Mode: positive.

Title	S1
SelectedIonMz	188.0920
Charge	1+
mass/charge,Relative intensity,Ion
82.029,3,
82.065,1,
83.049,6,C5H7O+
83.086,2,
84.045,15,C4H6NO+
85.028,3,
86.060,17,C4H8NO+
88.022,3,
88.076,4,C4H10NO+
96.044,15,C5H6NO+ (C3H8O3 lost)
97.028,3,
98.060,5,C5H8NO+ (C3H6O3 lost)
99.044,1,
100.040,2,
100.076,4,
101.060,2,
106.086,10,C4H12NO2+ (C4H2O2 lost)
110.060,7,C6H8NO+ (C2H6O3 lost)
111.044,13,C6H7O2+ (C2H7NO2 lost)
111.081,1,
114.055,51,C5H8NO2+ (C3H6O2 lost)
114.091,1,
115.059,9,
124.076,6,C7H10NO+ (CH2O2 + H2O lost)
125.096,2,
126.055,12,C6H8NO2+ (C2H6O2 lost)
128.071,100,C6H10NO2+ (C2H4O2 lost)
129.055,7,C6H9O3+ (C2H5NO lost)
142.050,4,C6H8NO3+ (C2H6O lost)
142.086,11,C7H12NO2+ (CH2O2 lost)
146.081,76,C6H12NO3+ (C2H2O lost)
152.071,2,
156.066,35,C7H10NO3+ (CH4O lost)
170.081,20,C8H12NO3+ (H2O lost)
170.118,1,
188.092,18,precursor
Result: Ion formula C8H14NO4+; adduct and structure open. Estimated probability 1.00. Eluted at 94 s.

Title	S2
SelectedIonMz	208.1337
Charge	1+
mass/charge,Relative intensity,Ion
79.054,1,C6H7+
81.034,3,C5H5O+
84.960,9,
85.028,1,C4H5O2+
87.044,1,C4H7O2+
97.029,1,
99.044,6,C5H7O2+
102.971,3,
103.054,11,C8H7+
107.049,7,C7H7O+
111.044,5,C6H7O2+ (C6H11N lost)
113.059,1,C6H9O2+ (C6H9N lost)
125.986,2,
127.075,1,C7H11O2+ (C5H7N lost)
131.049,26,C9H7O+ (C3H11NO lost)
134.096,1,
141.055,2,
143.071,1,
143.997,4,
147.068,1,
148.076,2,C9H10NO+ (C3H8O lost)
148.113,1,
149.060,10,C9H9O2+ (C3H9N lost)
159.066,1,
162.091,5,C10H12NO+ (C2H6O lost)
166.086,1,
173.082,2,
176.070,1,
180.102,1,
184.969,1,
190.049,1,
190.086,24,
190.122,3,
193.037,1,
193.096,5,
208.133,100,precursor
Result: Ion formula C12H18NO2+; adduct and structure open. Estimated probability 1.00. Eluted at 112 s.

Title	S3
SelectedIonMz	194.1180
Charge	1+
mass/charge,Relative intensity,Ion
90.018,1,
91.054,2,C7H7+
105.070,1,
107.049,2,C7H7O+ (C4H9NO lost)
121.990,9,
134.097,1,C9H12N+ (C2H4O2 lost)
135.044,30,C8H7O2+ (C3H9N lost)
138.055,1,
141.971,1,
145.049,1,
147.117,11,
148.075,1,C9H10NO+ (C2H6O lost)
148.112,11,C10H14N+ (CH2O2 lost)
149.060,1,
152.071,2,C8H10NO2+ (C3H6 lost)
152.107,1,
159.117,1,
162.055,2,
162.092,2,C10H12NO+ (CH4O lost)
166.086,8,C9H12NO2+ (C2H4 lost)
170.974,1,
176.071,4,
176.107,19,C11H14NO+ (H2O lost)
176.143,2,
177.103,1,
194.118,100,precursor
Result: Ion C11H16NO2+, likely [M+H]+ of C11H15NO2; structure open. Estimated probability 0.84. Eluted at 119 s.
Possible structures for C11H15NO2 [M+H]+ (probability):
  2-phenyl-2-(propylamino)acetic acid, CCCNC(C(=O)O)c1ccccc1 (0.13)
  2-phenyl-2-(trimethylazaniumyl)acetate, C[N+](C)(C)C(C(=O)[O-])c1ccccc1 (0.07)
  none of these (0.80)

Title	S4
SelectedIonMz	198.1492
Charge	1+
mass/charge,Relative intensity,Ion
84.081,1,
89.071,1,
100.076,100,C5H10NO+ (C6H10O lost)
112.076,2,
124.076,1,
124.112,1,
126.092,3,
128.071,1,
138.055,2,
138.091,2,
138.128,2,
152.144,3,
166.050,1,
166.087,8,
180.066,2,
180.102,1,
180.138,3,
198.148,34,precursor
Result: Tentative composition C11H20NO2+. Estimated probability 0.87. Eluted at 131 s.

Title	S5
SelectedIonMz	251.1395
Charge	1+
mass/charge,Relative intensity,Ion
105.070,1,C8H9+
107.086,1,
121.101,1,
131.085,1,
135.081,1,
138.055,1,C7H8NO2+
138.103,1,
146.060,3,C9H8NO+
147.081,1,
149.096,1,C10H13O+
151.087,3,C8H11N2O+
159.081,1,
159.117,1,C12H15+ (CH4N2O3 lost)
162.092,1,
163.112,1,C11H15O+ (C2H4N2O2 lost)
164.107,1,
187.111,1,
188.108,1,
189.104,1,
189.139,4,C12H17N2+ (CH2O3 lost)
190.086,1,
190.122,1,C12H16NO+ (CH3NO2 lost)
191.083,1,
191.106,1,
192.102,1,C11H14NO2+ (C2H5NO lost)
205.101,1,
205.135,2,
206.118,2,C12H16NO2+ (CH3NO lost)
215.120,3,
216.066,1,
223.145,2,C12H19N2O2+ (CO lost)
233.094,6,
233.129,15,C13H17N2O2+ (H2O lost)
234.077,1,
234.113,3,C13H16NO3+ (NH3 lost)
251.140,100,precursor
Result: Ion formula C13H19N2O3+; adduct and structure open. Estimated probability 0.99. Eluted at 133 s.

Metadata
Source given for the study: environmental samples
Acquired on: Q Exactive
Study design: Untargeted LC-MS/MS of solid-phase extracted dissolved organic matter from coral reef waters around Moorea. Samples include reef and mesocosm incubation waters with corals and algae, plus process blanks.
Extract: solid-phase extraction (PPL)
Setting: coral reef, Moorea
Material: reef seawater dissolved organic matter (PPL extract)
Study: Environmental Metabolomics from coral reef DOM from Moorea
